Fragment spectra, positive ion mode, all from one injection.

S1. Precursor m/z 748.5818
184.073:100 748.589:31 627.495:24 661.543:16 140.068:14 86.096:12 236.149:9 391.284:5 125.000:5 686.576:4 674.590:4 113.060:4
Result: Lipid: PC 33:0 (C41H82NO8P, [M+H]+). Only the total of carbons and double bonds is known. Retention 9.7 min.
Fragment ions: 748.589: C41H83NO8P+ (precursor); 627.495: C33H72O8P+; 391.284: C24H39O4+; 236.149: C10H22NO5+; 184.073: C5H15NO4P+; 125.000: C2H6O4P+; 86.096: C5H12N+

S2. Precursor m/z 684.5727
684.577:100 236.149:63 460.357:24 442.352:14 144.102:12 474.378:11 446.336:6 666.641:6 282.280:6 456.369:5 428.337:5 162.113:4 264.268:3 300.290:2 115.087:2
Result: Likely formula C40H77NO7 ([M+H]+, ion C40H78NO7+). Class: Glycerolipids. Retention 9.7 min.
Fragment ions: 684.577: C40H78NO7+ (precursor); 474.378: C26H52NO6+; 456.369: C26H50NO5+; 442.352: C25H48NO5+; 428.337: C24H46NO5+; 282.280: C18H36NO+; 264.268: C18H34N+; 236.149: C10H22NO5+; 162.113: C7H16NO3+; 144.102: C7H14NO2+

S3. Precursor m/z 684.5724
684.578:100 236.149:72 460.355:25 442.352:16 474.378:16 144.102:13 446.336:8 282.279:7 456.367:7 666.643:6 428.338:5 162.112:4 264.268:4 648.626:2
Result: Likely formula C40H77NO7 ([M+H]+, ion C40H78NO7+). Class: Glycerolipids. Retention 9.8 min.
Fragment ions: 684.578: C40H78NO7+ (precursor); 474.378: C26H52NO6+; 456.367: C26H50NO5+; 442.352: C25H48NO5+; 428.338: C24H46NO5+; 282.279: C18H36NO+; 264.268: C18H34N+; 236.149: C10H22NO5+; 162.112: C7H16NO3+; 144.102: C7H14NO2+

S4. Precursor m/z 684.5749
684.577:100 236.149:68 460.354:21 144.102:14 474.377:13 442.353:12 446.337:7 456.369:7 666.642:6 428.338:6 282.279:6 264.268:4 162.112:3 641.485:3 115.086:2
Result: Level 3: DGTS 30:0 | C40H77NO7 | [M+H]+. Sum composition; the individual chains are not resolved. Retention 9.8 min.
Fragment ions: 684.577: C40H78NO7+ (precursor); 474.377: C26H52NO6+; 456.369: C26H50NO5+; 442.353: C25H48NO5+; 428.338: C24H46NO5+; 282.279: C18H36NO+; 264.268: C18H34N+; 236.149: C10H22NO5+; 162.112: C7H16NO3+; 144.102: C7H14NO2+

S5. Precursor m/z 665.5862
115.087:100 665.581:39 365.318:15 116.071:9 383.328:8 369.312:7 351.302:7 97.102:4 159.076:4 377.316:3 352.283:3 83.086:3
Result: Likely formula C40H76N2O5 ([M+H]+, ion C40H77N2O5+). Class: Carboxylic acids and derivatives. Retention 9.9 min.
Fragment ions: 665.581: C40H77N2O5+ (precursor); 383.328: C22H43N2O3+; 369.312: C21H41N2O3+; 116.071: C5H10NO2+; 115.087: C5H11N2O+
Possible structures for C40H76N2O5 [M+H]+ (probability): CCCCCCCCC=CCCCCCCCC(=O)OC(CCCCCCCCCCCCCC)CC(=O)NC(CCCN)C(=O)O (in silico), p=18%; CCCCCCCCC=CCCCCCCCC(=O)OC(CCCCCCCC)CCCCCCCC(=O)NC(CCCN)C(=O)O, p=9%; something else, p=73%

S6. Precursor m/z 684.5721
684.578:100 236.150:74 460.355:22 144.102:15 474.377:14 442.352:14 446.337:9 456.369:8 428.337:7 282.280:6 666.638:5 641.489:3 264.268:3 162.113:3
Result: Likely formula C40H77NO7 ([M+H]+, ion C40H78NO7+). Class: Glycerolipids. Retention 9.9 min.
Fragment ions: 684.578: C40H78NO7+ (precursor); 474.377: C26H52NO6+; 456.369: C26H50NO5+; 442.352: C25H48NO5+; 428.337: C24H46NO5+; 282.280: C18H36NO+; 236.150: C10H22NO5+; 144.102: C7H14NO2+

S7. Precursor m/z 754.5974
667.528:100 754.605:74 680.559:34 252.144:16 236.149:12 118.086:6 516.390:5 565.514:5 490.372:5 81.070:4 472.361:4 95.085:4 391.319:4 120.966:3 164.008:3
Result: Best formula C47H79NO6 as [M+H]+; not identified further. Retention 9.9 min.
Fragment ions: 754.605: C47H80NO6+ (precursor); 680.559: C44H74NO4+; 667.528: C43H71O5+; 472.361: C26H50NO6+; 391.319: C25H43O3+; 252.144: C10H22NO6+; 236.149: C10H22NO5+; 118.086: C5H12NO2+; 95.085: C7H11+; 81.070: C6H9+

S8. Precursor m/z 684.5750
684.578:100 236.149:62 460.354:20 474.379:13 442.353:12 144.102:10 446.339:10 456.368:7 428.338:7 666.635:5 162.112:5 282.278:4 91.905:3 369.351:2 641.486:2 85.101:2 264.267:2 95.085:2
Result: DGTS or DGTA betaine lipid; DGTS 30:0; C40H77NO7; [M+H]+. Retention 10.0 min.
Fragment ions: 684.578: C40H78NO7+ (precursor); 474.379: C26H52NO6+; 456.368: C26H50NO5+; 442.353: C25H48NO5+; 428.338: C24H46NO5+; 282.278: C18H36NO+; 236.149: C10H22NO5+; 162.112: C7H16NO3+; 144.102: C7H14NO2+

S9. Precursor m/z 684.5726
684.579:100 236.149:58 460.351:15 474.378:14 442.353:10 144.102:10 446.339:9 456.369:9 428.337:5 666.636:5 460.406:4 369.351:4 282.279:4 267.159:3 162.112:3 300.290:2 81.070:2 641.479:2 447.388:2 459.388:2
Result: Likely formula C40H77NO7 ([M+H]+, ion C40H78NO7+). Retention 10.0 min.
Fragment ions: 684.579: C40H78NO7+ (precursor); 474.378: C26H52NO6+; 456.369: C26H50NO5+; 442.353: C25H48NO5+; 428.337: C24H46NO5+; 369.351: C27H45+; 282.279: C18H36NO+; 267.159: C15H23O4+; 236.149: C10H22NO5+; 162.112: C7H16NO3+; 144.102: C7H14NO2+

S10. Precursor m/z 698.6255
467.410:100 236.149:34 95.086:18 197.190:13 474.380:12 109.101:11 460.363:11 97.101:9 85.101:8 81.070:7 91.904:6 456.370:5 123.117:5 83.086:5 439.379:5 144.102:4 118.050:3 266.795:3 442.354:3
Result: Ion formula C42H84NO6+; adduct and structure open. Class: Glycerolipids. Retention 10.0 min.
Fragment ions: 474.380: C26H52NO6+; 467.410: C29H55O4+; 460.363: C25H50NO6+; 456.370: C26H50NO5+; 439.379: C27H51O4+; 236.149: C10H22NO5+; 197.190: C13H25O+; 123.117: C9H15+; 109.101: C8H13+; 97.101: C7H13+; 95.086: C7H11+; 85.101: C6H13+; 83.086: C6H11+; 81.070: C6H9+

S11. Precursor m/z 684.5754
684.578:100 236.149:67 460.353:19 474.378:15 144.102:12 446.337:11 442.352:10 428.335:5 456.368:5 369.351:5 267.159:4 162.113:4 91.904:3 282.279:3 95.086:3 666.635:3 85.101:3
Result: DGTS or DGTA betaine lipid; DGTS 30:0; C40H77NO7; [M+H]+. Retention 10.1 min.
Fragment ions: 684.578: C40H78NO7+ (precursor); 474.378: C26H52NO6+; 456.368: C26H50NO5+; 442.352: C25H48NO5+; 428.335: C24H46NO5+; 369.351: C27H45+; 282.279: C18H36NO+; 267.159: C15H23O4+; 236.149: C10H22NO5+; 162.113: C7H16NO3+; 144.102: C7H14NO2+; 95.086: C7H11+

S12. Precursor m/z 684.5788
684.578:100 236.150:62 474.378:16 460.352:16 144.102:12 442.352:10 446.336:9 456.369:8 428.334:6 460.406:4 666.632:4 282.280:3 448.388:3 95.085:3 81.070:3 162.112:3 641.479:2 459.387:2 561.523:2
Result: DGTS 30:0, C40H77NO7, [M+H]+; DGTS or DGTA betaine lipid by its class-specific fragments. Retention 10.1 min.
Fragment ions: 684.578: C40H78NO7+ (precursor); 474.378: C26H52NO6+; 456.369: C26H50NO5+; 442.352: C25H48NO5+; 428.334: C24H46NO5+; 282.280: C18H36NO+; 236.150: C10H22NO5+; 162.112: C7H16NO3+; 144.102: C7H14NO2+; 95.085: C7H11+; 81.070: C6H9+

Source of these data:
Instrument: Q Exactive
Run type: blank
Dataset: South African Stromatolites 03/18 Scoenmakerskop
